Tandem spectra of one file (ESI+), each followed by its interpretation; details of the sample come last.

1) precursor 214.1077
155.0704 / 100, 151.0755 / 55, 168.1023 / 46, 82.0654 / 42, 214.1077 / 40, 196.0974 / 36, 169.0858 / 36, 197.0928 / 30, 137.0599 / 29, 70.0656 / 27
Ion formula C10H16NO4+; adduct and structure open. It comes off at 1.4 min.
Peak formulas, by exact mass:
- m/z 214.1077 C10H16NO4+ precursor
- m/z 196.0974 C10H14NO3+ loss of H2O
- m/z 169.0858 C9H13O3+ loss of CH3NO
- m/z 168.1023 C9H14NO2+ loss of CH2O2
- m/z 155.0704 C8H11O3+ loss of C2H5NO
- m/z 151.0755 C9H11O2+ loss of CH5NO2
- m/z 137.0599 C8H9O2+ loss of C2H7NO2
- m/z 82.0654 C5H8N+
- m/z 70.0656 C4H8N+

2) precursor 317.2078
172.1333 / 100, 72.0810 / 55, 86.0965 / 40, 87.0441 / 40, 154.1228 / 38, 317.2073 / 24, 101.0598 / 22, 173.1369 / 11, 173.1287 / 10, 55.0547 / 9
C15H29N2O5+; most likely C15H28N2O5 as [M+H]+. No structure assigned. Class: Carboxylic acids and derivatives. It comes off at 1.4 min.
Structure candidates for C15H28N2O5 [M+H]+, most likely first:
- CCC(O)CC(=O)NC(C(=O)NC(C(=O)O)C(C)C)C(C)C (in silico): 0.12
- other: 0.88
Peak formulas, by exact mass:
- m/z 317.2073 C15H29N2O5+ precursor
- m/z 173.1287 C8H17N2O2+
- m/z 172.1333 C9H18NO2+
- m/z 154.1228 C9H16NO+
- m/z 101.0598 C5H9O2+
- m/z 87.0441 C4H7O2+
- m/z 86.0965 C5H12N+
- m/z 72.0810 C4H10N+
- m/z 55.0547 C4H7+

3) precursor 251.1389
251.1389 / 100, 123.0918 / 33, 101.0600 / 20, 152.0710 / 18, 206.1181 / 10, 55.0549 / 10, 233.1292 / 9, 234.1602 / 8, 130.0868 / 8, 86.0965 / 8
C13H19N2O3+; most likely C13H18N2O3 as [M+H]+. No structure assigned. It comes off at 1.5 min.
Peak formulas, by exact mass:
- m/z 251.1389 C13H19N2O3+ precursor
- m/z 233.1292 C13H17N2O2+ loss of H2O
- m/z 206.1181 C12H16NO2+ loss of CH3NO
- m/z 152.0710 C8H10NO2+ loss of C5H9NO
- m/z 130.0868 C6H12NO2+
- m/z 123.0918 C7H11N2+
- m/z 101.0600 C5H9O2+
- m/z 86.0965 C5H12N+
- m/z 55.0549 C4H7+

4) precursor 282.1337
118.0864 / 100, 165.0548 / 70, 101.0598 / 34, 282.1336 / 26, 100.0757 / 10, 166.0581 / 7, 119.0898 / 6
Ion formula probably C14H20NO5+. It comes off at 1.5 min.
Peak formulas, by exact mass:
- m/z 282.1336 C14H20NO5+ precursor
- m/z 165.0548 C9H9O3+
- m/z 118.0864 C5H12NO2+
- m/z 101.0598 C5H9O2+
- m/z 100.0757 C5H10NO+

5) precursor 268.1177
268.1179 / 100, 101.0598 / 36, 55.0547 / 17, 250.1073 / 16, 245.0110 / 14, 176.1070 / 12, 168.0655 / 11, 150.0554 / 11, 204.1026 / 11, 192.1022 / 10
C13H18NO5+; most likely C13H17NO5 as [M+H]+. No structure assigned. It comes off at 1.6 min.
Peak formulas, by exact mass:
- m/z 268.1179 C13H18NO5+ precursor
- m/z 250.1073 C13H16NO4+ loss of H2O
- m/z 204.1026 C12H14NO2+ loss of CH2O2 + H2O
- m/z 192.1022 C11H14NO2+ loss of C2H4O3
- m/z 176.1070 C11H14NO+ loss of C2H4O4
- m/z 168.0655 C8H10NO3+
- m/z 150.0554 C8H8NO2+
- m/z 101.0598 C5H9O2+
- m/z 55.0547 C4H7+

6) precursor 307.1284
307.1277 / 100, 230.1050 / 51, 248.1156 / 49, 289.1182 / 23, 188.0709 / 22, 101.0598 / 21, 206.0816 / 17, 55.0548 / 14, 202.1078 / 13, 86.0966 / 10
Ion C15H19N2O5+; neutral C15H18N2O5, RDBE 8; structure open. It comes off at 1.7 min.
Peak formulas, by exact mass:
- m/z 307.1277 C15H19N2O5+ precursor
- m/z 289.1182 C15H17N2O4+ loss of H2O
- m/z 248.1156 C13H16N2O3+•
- m/z 230.1050 C13H14N2O2+•
- m/z 206.0816 C11H12NO3+
- m/z 202.1078 C9H16NO4+
- m/z 188.0709 C11H10NO2+
- m/z 101.0598 C5H9O2+
- m/z 86.0966 C5H12N+
- m/z 55.0548 C4H7+

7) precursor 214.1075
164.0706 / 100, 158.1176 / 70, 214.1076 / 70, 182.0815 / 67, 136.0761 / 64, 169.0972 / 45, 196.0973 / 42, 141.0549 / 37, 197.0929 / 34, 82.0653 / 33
Ion formula C10H16NO4+; adduct and structure open. It comes off at 1.8 min.
Peak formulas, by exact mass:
- m/z 214.1076 C10H16NO4+ precursor
- m/z 196.0973 C10H14NO3+ loss of H2O
- m/z 182.0815 C9H12NO3+ loss of CH4O
- m/z 164.0706 C9H10NO2+ loss of CH6O2
- m/z 158.1176 C8H16NO2+ loss of C2O2
- m/z 141.0549 C7H9O3+ loss of C3H7NO
- m/z 136.0761 C8H10NO+ loss of C2H6O3
- m/z 82.0653 C5H8N+

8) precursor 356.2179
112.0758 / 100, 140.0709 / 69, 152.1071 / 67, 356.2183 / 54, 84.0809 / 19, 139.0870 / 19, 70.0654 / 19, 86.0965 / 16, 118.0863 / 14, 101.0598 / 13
C17H30N3O5+; most likely C17H29N3O5 as [M+H]+. No structure assigned. It comes off at 1.9 min.
Peak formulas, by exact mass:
- m/z 356.2183 C17H30N3O5+ precursor
- m/z 152.1071 C9H14NO+
- m/z 140.0709 C7H10NO2+
- m/z 139.0870 C7H11N2O+
- m/z 118.0863 C5H12NO2+
- m/z 112.0758 C6H10NO+
- m/z 101.0598 C5H9O2+
- m/z 86.0965 C5H12N+
- m/z 84.0809 C5H10N+
- m/z 70.0654 C4H8N+

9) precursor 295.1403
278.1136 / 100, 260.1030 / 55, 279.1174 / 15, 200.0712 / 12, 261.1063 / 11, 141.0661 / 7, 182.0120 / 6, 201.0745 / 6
C13H19N4O4+; most likely C13H15N3O4 as [M+NH4]+. No structure assigned. It comes off at 1.9 min.
Peak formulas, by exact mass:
- m/z 278.1136 C13H16N3O4+ loss of NH3
- m/z 260.1030 C13H14N3O3+ loss of H2O + NH3
- m/z 200.0712 C12H10NO2+ loss of CH9N3O2
- m/z 141.0661 C6H9N2O2+

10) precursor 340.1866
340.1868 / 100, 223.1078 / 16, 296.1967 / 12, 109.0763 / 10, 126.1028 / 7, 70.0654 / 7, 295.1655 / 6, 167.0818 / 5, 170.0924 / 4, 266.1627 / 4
Ion formula probably C16H26N3O5+. It comes off at 1.9 min.
Peak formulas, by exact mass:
- m/z 340.1868 C16H26N3O5+ precursor
- m/z 296.1967 C15H26N3O3+ loss of CO2
- m/z 295.1655 C15H23N2O4+ loss of CH3NO
- m/z 266.1627 C14H22N2O3+•
- m/z 223.1078 C11H15N2O3+
- m/z 170.0924 C7H12N3O2+
- m/z 167.0818 C8H11N2O2+
- m/z 126.1028 C6H12N3+
- m/z 109.0763 C6H9N2+
- m/z 70.0654 C4H8N+

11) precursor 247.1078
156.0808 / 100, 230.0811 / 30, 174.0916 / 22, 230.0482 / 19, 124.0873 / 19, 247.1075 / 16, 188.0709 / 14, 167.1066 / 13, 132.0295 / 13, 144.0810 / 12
C13H15N2O3+; most likely C13H14N2O3 as [M+H]+. No structure assigned. It comes off at 1.9 min.
Structure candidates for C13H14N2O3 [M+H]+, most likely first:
- O=C(O)C1Cc2c([nH]c3ccccc23)C(CO)N1: 0.28
- N-Acetyltryptophan, CC(=O)NC(Cc1c[nH]c2ccccc12)C(=O)O: 0.04
- other: 0.68
Peak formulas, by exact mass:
- m/z 247.1075 C13H15N2O3+ precursor
- m/z 230.0811 C13H12NO3+ loss of NH3
- m/z 188.0709 C11H10NO2+ loss of C2H5NO
- m/z 174.0916 C11H12NO+ loss of C2H3NO2
- m/z 156.0808 C11H10N+ loss of C2H5NO3
- m/z 144.0810 C10H10N+

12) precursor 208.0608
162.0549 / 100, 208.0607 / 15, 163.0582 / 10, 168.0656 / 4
C10H10NO4+; most likely C10H9NO4 as [M+H]+. No structure assigned. It comes off at 2.0 min.
Peak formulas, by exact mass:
- m/z 208.0607 C10H10NO4+ precursor
- m/z 162.0549 C9H8NO2+ loss of CH2O2

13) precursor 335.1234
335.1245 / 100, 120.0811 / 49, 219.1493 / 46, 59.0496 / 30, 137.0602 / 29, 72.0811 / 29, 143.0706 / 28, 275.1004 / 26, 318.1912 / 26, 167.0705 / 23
Ion formula probably C16H19N2O6+. It comes off at 2.0 min.
Peak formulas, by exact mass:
- m/z 335.1245 C16H19N2O6+ precursor
- m/z 219.1493 C13H19N2O+
- m/z 167.0705 C9H11O3+
- m/z 143.0706 C7H11O3+
- m/z 137.0602 C8H9O2+
- m/z 120.0811 C8H10N+
- m/z 72.0811 C4H10N+
- m/z 59.0496 C3H7O+

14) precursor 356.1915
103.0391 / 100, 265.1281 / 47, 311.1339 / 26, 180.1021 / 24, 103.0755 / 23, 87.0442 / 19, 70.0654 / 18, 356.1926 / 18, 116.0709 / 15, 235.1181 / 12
Ion formula C14H30NO9+; adduct and structure open. Class: Carboxylic acids and derivatives. It comes off at 2.1 min.
Peak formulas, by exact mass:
- m/z 356.1926 C14H30NO9+ precursor
- m/z 311.1339 C12H23O9+ loss of C2H7N
- m/z 265.1281 C11H21O7+ loss of C3H9NO2
- m/z 235.1181 C10H19O6+
- m/z 180.1021 C10H14NO2+
- m/z 103.0755 C5H11O2+
- m/z 103.0391 C4H7O3+
- m/z 87.0442 C4H7O2+

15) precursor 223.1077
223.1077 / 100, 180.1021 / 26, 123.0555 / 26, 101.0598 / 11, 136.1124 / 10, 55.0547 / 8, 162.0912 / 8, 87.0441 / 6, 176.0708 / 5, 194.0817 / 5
Ion formula C11H15N2O3+; adduct and structure open. It comes off at 2.1 min.
Peak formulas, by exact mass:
- m/z 223.1077 C11H15N2O3+ precursor
- m/z 194.0817 C10H12NO3+ loss of CH3N
- m/z 180.1021 C10H14NO2+ loss of HNCO
- m/z 176.0708 C10H10NO2+ loss of CH5NO
- m/z 162.0912 C10H12NO+ loss of CH3NO2
- m/z 136.1124 C9H14N+ loss of C2HNO3
- m/z 123.0555 C6H7N2O+
- m/z 101.0598 C5H9O2+
- m/z 87.0441 C4H7O2+
- m/z 55.0547 C4H7+

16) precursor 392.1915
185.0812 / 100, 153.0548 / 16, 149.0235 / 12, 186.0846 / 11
C17H30NO9+; most likely C17H26O9 as [M+NH4]+. No structure assigned. It comes off at 2.1 min.
Peak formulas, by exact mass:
- m/z 185.0812 C9H13O4+
- m/z 153.0548 C8H9O3+
- m/z 149.0235 C8H5O3+

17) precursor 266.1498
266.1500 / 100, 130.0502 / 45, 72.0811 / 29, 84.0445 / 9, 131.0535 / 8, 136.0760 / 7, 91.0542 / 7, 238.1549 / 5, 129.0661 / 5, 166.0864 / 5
Ion formula probably C13H20N3O3+. It comes off at 2.1 min.
Peak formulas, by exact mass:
- m/z 266.1500 C13H20N3O3+ precursor
- m/z 238.1549 C12H20N3O2+ loss of CO
- m/z 166.0864 C9H12NO2+
- m/z 136.0760 C8H10NO+
- m/z 130.0502 C5H8NO3+
- m/z 129.0661 C5H9N2O2+
- m/z 91.0542 C7H7+
- m/z 84.0445 C4H6NO+
- m/z 72.0811 C4H10N+

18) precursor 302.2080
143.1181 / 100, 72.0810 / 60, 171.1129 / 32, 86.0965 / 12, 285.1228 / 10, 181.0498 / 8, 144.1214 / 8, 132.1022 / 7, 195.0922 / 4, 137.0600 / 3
C14H28N3O4+; most likely C14H27N3O4 as [M+H]+. No structure assigned. It comes off at 2.2 min.
Structure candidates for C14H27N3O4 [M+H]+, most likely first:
- Ala-Val-Ile, CCC(C)C(NC(=O)C(NC(=O)C(C)N)C(C)C)C(=O)O: 0.17
- Ala-Val-Leu, CC(C)CC(NC(=O)C(NC(=O)C(C)N)C(C)C)C(=O)O: 0.12
- other: 0.71
Peak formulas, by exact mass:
- m/z 171.1129 C8H15N2O2+
- m/z 143.1181 C7H15N2O+
- m/z 132.1022 C6H14NO2+
- m/z 86.0965 C5H12N+
- m/z 72.0810 C4H10N+

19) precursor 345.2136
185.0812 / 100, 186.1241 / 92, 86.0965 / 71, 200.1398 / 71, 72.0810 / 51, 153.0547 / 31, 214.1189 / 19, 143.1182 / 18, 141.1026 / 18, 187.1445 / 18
C15H29N4O5+; most likely C15H28N4O5 as [M+H]+. No structure assigned. It comes off at 2.2 min.
Peak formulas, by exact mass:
- m/z 214.1189 C9H16N3O3+
- m/z 200.1398 C9H18N3O2+
- m/z 187.1445 C9H19N2O2+
- m/z 186.1241 C8H16N3O2+
- m/z 185.0812 C9H13O4+
- m/z 153.0547 C8H9O3+
- m/z 143.1182 C7H15N2O+
- m/z 141.1026 C7H13N2O+
- m/z 86.0965 C5H12N+
- m/z 72.0810 C4H10N+

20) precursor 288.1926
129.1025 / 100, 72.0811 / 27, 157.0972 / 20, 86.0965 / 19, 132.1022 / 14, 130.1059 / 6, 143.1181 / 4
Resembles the [M+H]+ spectrum of ValylIsoleucine (CCC(C)C(NC(=O)C(N)C(C)C)C(=O)O, m/z 231.1703); the precursor differs by +C2H3NO. (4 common, 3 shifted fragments) That gives C13H25N3O4 ([M+H]+). The formula is firmer than the structure. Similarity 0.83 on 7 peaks. It comes off at 2.2 min.
Peak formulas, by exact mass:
- m/z 143.1181 C7H15N2O+
- m/z 132.1022 C6H14NO2+
- m/z 129.1025 C6H13N2O+
- m/z 86.0965 C5H12N+
- m/z 72.0811 C4H10N+

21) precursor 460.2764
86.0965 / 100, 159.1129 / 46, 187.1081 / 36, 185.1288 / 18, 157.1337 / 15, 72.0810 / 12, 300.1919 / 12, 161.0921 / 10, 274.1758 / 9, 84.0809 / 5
C20H38N5O7+; most likely C20H37N5O7 as [M+H]+. No structure assigned. Class: Carboxylic acids and derivatives. It comes off at 2.2 min.
Structure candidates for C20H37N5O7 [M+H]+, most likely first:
- CCC(C)C(NC(=O)C(NC(=O)C(N)CO)C(C)C)C(=O)NC(C)C(=O)NC(C)C(=O)O (in silico): 0.11
- other: 0.89
Peak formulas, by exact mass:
- m/z 300.1919 C14H26N3O4+
- m/z 274.1758 C12H24N3O4+
- m/z 187.1081 C8H15N2O3+
- m/z 185.1288 C9H17N2O2+
- m/z 161.0921 C6H13N2O3+
- m/z 159.1129 C7H15N2O2+
- m/z 157.1337 C8H17N2O+
- m/z 86.0965 C5H12N+
- m/z 84.0809 C5H10N+
- m/z 72.0810 C4H10N+

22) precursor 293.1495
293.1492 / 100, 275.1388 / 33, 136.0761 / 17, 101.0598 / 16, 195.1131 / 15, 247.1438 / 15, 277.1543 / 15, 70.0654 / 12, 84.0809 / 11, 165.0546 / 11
C15H21N2O4+; most likely C15H20N2O4 as [M+H]+. No structure assigned. It comes off at 2.2 min.
Structure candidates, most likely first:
- O=C(O)C(Cc1ccc(O)cc1)NC(=O)C1CCCCN1 as [M+H]+: 0.05
- CC=CC=CC(=O)NC(Cc1ccc(O)cc1)C(=O)O as [M+NH4]+: 0.04
- NC1(C(=O)NC(Cc2ccc(O)cc2)C(=O)O)CCCC1 as [M+H]+: 0.03
- other: 0.88
Peak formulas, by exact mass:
- m/z 293.1492 C15H21N2O4+ precursor
- m/z 275.1388 C15H19N2O3+ loss of H2O
- m/z 247.1438 C14H19N2O2+ loss of CH2O2
- m/z 195.1131 C10H15N2O2+ loss of C5H6O2
- m/z 165.0546 C9H9O3+
- m/z 136.0761 C8H10NO+
- m/z 101.0598 C5H9O2+
- m/z 84.0809 C5H10N+
- m/z 70.0654 C4H8N+

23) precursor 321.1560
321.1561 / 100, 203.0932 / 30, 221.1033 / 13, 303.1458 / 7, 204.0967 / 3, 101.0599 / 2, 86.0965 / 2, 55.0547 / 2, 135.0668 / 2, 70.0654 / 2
Ion formula probably C15H21N4O4+. This ion alone may not settle the call. It comes off at 2.2 min.
Peak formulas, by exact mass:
- m/z 321.1561 C15H21N4O4+ precursor
- m/z 303.1458 C15H19N4O3+ loss of H2O
- m/z 221.1033 C10H13N4O2+
- m/z 203.0932 C10H11N4O+
- m/z 135.0668 C6H7N4+
- m/z 101.0599 C5H9O2+
- m/z 86.0965 C5H12N+
- m/z 70.0654 C4H8N+
- m/z 55.0547 C4H7+

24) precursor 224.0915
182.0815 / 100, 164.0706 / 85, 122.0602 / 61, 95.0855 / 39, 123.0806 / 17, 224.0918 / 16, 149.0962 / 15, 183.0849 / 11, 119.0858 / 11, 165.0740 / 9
C11H14NO4+; most likely C11H13NO4 as [M+H]+. No structure assigned. It comes off at 2.4 min.
Peak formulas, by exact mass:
- m/z 224.0918 C11H14NO4+ precursor
- m/z 182.0815 C9H12NO3+ loss of C2H2O
- m/z 164.0706 C9H10NO2+ loss of C2H4O2
- m/z 149.0962 C10H13O+ loss of CHNO3
- m/z 123.0806 C8H11O+
- m/z 122.0602 C7H8NO+
- m/z 119.0858 C9H11+
- m/z 95.0855 C7H11+

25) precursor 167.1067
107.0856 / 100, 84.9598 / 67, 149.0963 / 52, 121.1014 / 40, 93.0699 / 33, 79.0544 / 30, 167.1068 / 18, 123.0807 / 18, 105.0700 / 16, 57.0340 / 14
Ion formula C10H15O2+; adduct and structure open. It comes off at 2.5 min.
Peak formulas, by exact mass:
- m/z 167.1068 C10H15O2+ precursor
- m/z 149.0963 C10H13O+ loss of H2O
- m/z 123.0807 C8H11O+ loss of C2H4O
- m/z 121.1014 C9H13+ loss of CH2O2
- m/z 107.0856 C8H11+ loss of C2H4O2
- m/z 105.0700 C8H9+ loss of C2H6O2
- m/z 93.0699 C7H9+ loss of C3H6O2
- m/z 79.0544 C6H7+ loss of C4H8O2
- m/z 57.0340 C3H5O+

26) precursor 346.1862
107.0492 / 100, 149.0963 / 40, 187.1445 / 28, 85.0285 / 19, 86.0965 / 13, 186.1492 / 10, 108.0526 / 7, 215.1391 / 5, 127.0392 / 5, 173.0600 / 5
Ion formula C16H28NO7+; adduct and structure open. Class: Fatty Acyls. It comes off at 2.5 min.
Peak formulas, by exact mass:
- m/z 186.1492 C10H20NO2+
- m/z 173.0600 C11H9O2+
- m/z 149.0963 C10H13O+
- m/z 127.0392 C6H7O3+
- m/z 107.0492 C7H7O+
- m/z 85.0285 C4H5O2+

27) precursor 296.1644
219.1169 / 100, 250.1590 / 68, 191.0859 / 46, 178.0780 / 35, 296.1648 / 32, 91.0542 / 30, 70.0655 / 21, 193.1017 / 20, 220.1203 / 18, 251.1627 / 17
C19H22NO2+; most likely C19H21NO2 as [M+H]+. No structure assigned. It comes off at 2.6 min.
Structure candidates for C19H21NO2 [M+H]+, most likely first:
- CNCCCC1(C(=O)O)c2ccccc2Cc2ccccc21 (in silico): 0.08
- CNCCCC12OC(c3ccccc31)C(O)c1ccccc12: 0.06
- other: 0.86
Peak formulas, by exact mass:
- m/z 296.1648 C19H22NO2+ precursor
- m/z 250.1590 C18H20N+ loss of CH2O2
- m/z 219.1169 C17H15+ loss of C2H7NO2
- m/z 193.1017 C15H13+
- m/z 191.0859 C15H11+
- m/z 178.0780 C14H10+•
- m/z 91.0542 C7H7+
- m/z 70.0655 C4H8N+

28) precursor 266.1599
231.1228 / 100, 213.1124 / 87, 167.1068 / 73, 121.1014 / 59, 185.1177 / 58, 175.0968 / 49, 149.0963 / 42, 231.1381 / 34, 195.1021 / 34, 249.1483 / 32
C11H24NO6+; most likely C11H20O6 as [M+NH4]+. No structure assigned. It comes off at 2.6 min.
Peak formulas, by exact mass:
- m/z 231.1228 C11H19O5+ loss of H2O + NH3
- m/z 213.1124 C11H17O4+ loss of 2 H2O + NH3
- m/z 195.1021 C11H15O3+ loss of H9NO3
- m/z 185.1177 C10H17O3+ loss of CH7NO3
- m/z 175.0968 C8H15O4+ loss of C3H9NO2
- m/z 167.1068 C10H15O2+ loss of CH9NO4
- m/z 149.0963 C10H13O+
- m/z 121.1014 C9H13+

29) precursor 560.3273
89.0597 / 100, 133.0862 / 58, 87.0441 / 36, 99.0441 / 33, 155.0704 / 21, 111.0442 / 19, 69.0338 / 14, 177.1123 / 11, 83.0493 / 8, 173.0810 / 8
C24H50NO13+; most likely C24H46O13 as [M+NH4]+. No structure assigned. It comes off at 2.6 min.
Peak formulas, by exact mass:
- m/z 177.1123 C8H17O4+
- m/z 173.0810 C8H13O4+
- m/z 155.0704 C8H11O3+
- m/z 133.0862 C6H13O3+
- m/z 111.0442 C6H7O2+
- m/z 99.0441 C5H7O2+
- m/z 89.0597 C4H9O2+
- m/z 87.0441 C4H7O2+
- m/z 83.0493 C5H7O+
- m/z 69.0338 C4H5O+

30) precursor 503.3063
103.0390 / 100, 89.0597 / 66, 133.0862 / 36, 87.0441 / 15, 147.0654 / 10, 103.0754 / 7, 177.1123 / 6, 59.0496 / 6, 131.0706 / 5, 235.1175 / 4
C22H46O12, seen as [M+H]+; assigned to undecaethylene glycol, OCCOCCOCCOCCOCCOCCOCCOCCOCCOCCOCCO. Class: Organooxygen compounds. It comes off at 2.7 min.
Structure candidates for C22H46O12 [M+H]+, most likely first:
- undecaethylene glycol, OCCOCCOCCOCCOCCOCCOCCOCCOCCOCCOCCO: 0.95
- other: 0.05
Peak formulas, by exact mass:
- m/z 235.1175 C10H19O6+
- m/z 177.1123 C8H17O4+ (*CCOCCOCCOCCO)
- m/z 147.0654 C6H11O4+
- m/z 133.0862 C6H13O3+ (*CCOCCOCCO)
- m/z 131.0706 C6H11O3+
- m/z 103.0754 C5H11O2+
- m/z 103.0390 C4H7O3+
- m/z 89.0597 C4H9O2+ (*CCOCCO)
- m/z 87.0441 C4H7O2+
- m/z 59.0496 C3H7O+

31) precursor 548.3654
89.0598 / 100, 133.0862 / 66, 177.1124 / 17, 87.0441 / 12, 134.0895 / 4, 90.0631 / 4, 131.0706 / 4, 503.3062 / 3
C24H54NO12+; most likely C24H50O12 as [M+NH4]+. No structure assigned. Class: Organooxygen compounds. It comes off at 2.7 min.
Structure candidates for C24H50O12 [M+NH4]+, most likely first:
- CCOCCOCCOCCOCCOCCOCCOCCOCCOCCOCCOCCO (in silico): 0.13
- other: 0.87
Peak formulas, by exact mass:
- m/z 177.1124 C8H17O4+
- m/z 133.0862 C6H13O3+
- m/z 89.0598 C4H9O2+
- m/z 87.0441 C4H7O2+

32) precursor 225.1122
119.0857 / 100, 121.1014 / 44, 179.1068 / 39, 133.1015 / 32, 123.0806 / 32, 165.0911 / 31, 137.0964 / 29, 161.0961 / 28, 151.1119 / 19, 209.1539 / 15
Ion formula C12H17O4+; adduct and structure open. It comes off at 2.7 min.
Peak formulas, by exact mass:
- m/z 179.1068 C11H15O2+ loss of CH2O2
- m/z 165.0911 C10H13O2+ loss of C2H4O2
- m/z 161.0961 C11H13O+ loss of CH2O2 + H2O
- m/z 151.1119 C10H15O+ loss of C2H2O3
- m/z 137.0964 C9H13O+ loss of C3H4O3
- m/z 133.1015 C10H13+ loss of C2H4O4
- m/z 123.0806 C8H11O+
- m/z 121.1014 C9H13+
- m/z 119.0857 C9H11+

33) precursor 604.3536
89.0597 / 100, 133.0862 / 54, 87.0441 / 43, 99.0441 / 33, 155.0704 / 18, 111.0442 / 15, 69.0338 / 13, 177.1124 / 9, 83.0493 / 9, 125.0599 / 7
C26H54NO14+; most likely C26H50O14 as [M+NH4]+. No structure assigned. It comes off at 2.7 min.
Peak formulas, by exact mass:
- m/z 177.1124 C8H17O4+
- m/z 155.0704 C8H11O3+
- m/z 133.0862 C6H13O3+
- m/z 125.0599 C7H9O2+
- m/z 111.0442 C6H7O2+
- m/z 99.0441 C5H7O2+
- m/z 89.0597 C4H9O2+
- m/z 87.0441 C4H7O2+
- m/z 83.0493 C5H7O+
- m/z 69.0338 C4H5O+

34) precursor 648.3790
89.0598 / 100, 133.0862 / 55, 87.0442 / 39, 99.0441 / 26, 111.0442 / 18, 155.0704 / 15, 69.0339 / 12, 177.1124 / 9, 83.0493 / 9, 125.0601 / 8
C28H58NO15+; most likely C28H54O15 as [M+NH4]+. No structure assigned. It comes off at 2.8 min.
Structure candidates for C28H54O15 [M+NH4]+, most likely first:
- OCCOCCOCCOCCOCCOCCOC1COC2C(OCCOCCOCCOCCOCCO)COC12 (in silico): 0.14
- other: 0.86
Peak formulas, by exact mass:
- m/z 177.1124 C8H17O4+
- m/z 155.0704 C8H11O3+
- m/z 133.0862 C6H13O3+
- m/z 125.0601 C7H9O2+
- m/z 111.0442 C6H7O2+
- m/z 99.0441 C5H7O2+
- m/z 89.0598 C4H9O2+
- m/z 87.0442 C4H7O2+
- m/z 83.0493 C5H7O+
- m/z 69.0339 C4H5O+

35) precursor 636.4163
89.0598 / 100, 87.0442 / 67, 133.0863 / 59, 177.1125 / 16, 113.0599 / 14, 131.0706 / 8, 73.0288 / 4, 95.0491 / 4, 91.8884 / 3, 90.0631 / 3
C28H62NO14+; most likely C28H58O14 as [M+NH4]+. No structure assigned. Class: Organooxygen compounds. It comes off at 2.8 min.
Structure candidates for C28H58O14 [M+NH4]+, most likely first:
- CCOCCOCCOCCOCCOCCOCCOCCOCCOCCOCCOCCOCCOCCO: 0.19
- OCCOCCOCCOCCOCCOCCOCCCCOCCOCCOCCOCCOCCOCCO (in silico): 0.13
- other: 0.68
Peak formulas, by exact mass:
- m/z 177.1125 C8H17O4+
- m/z 133.0863 C6H13O3+
- m/z 131.0706 C6H11O3+
- m/z 113.0599 C6H9O2+
- m/z 89.0598 C4H9O2+
- m/z 87.0442 C4H7O2+

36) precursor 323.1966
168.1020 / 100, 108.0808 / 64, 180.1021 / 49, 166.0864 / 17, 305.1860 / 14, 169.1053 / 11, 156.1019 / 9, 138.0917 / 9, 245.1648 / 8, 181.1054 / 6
Ion formula probably C17H27N2O4+. It comes off at 3.1 min.
Peak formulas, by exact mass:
- m/z 305.1860 C17H25N2O3+ loss of H2O
- m/z 245.1648 C15H21N2O+ loss of C2H6O3
- m/z 180.1021 C10H14NO2+
- m/z 168.1020 C9H14NO2+
- m/z 166.0864 C9H12NO2+
- m/z 156.1019 C8H14NO2+
- m/z 138.0917 C8H12NO+
- m/z 108.0808 C7H10N+

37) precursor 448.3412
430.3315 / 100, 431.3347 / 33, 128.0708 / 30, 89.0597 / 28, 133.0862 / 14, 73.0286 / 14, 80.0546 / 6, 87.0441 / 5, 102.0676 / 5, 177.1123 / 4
Ion formula C27H46NO4+; adduct and structure open. Class: Steroids and steroid derivatives. It comes off at 3.4 min.
Peak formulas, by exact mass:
- m/z 430.3315 C27H44NO3+ loss of H2O
- m/z 128.0708 C6H10NO2+
- m/z 87.0441 C4H7O2+
- m/z 73.0286 C3H5O2+

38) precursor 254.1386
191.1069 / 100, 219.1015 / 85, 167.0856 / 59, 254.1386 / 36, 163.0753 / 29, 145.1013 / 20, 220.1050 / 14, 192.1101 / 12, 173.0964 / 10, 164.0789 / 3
Ion formula C13H20NO4+; adduct and structure open. Class: Phenylpropanoic acids. It comes off at 3.5 min.
Peak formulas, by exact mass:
- m/z 254.1386 C13H20NO4+ precursor
- m/z 219.1015 C13H15O3+ loss of H2O + NH3
- m/z 191.1069 C12H15O2+ loss of CH5NO2
- m/z 173.0964 C12H13O+ loss of CH7NO3
- m/z 163.0753 C10H11O2+ loss of C3H9NO2
- m/z 145.1013 C11H13+

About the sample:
Sample origin: Homo sapiens
Instrument: Q Exactive
Study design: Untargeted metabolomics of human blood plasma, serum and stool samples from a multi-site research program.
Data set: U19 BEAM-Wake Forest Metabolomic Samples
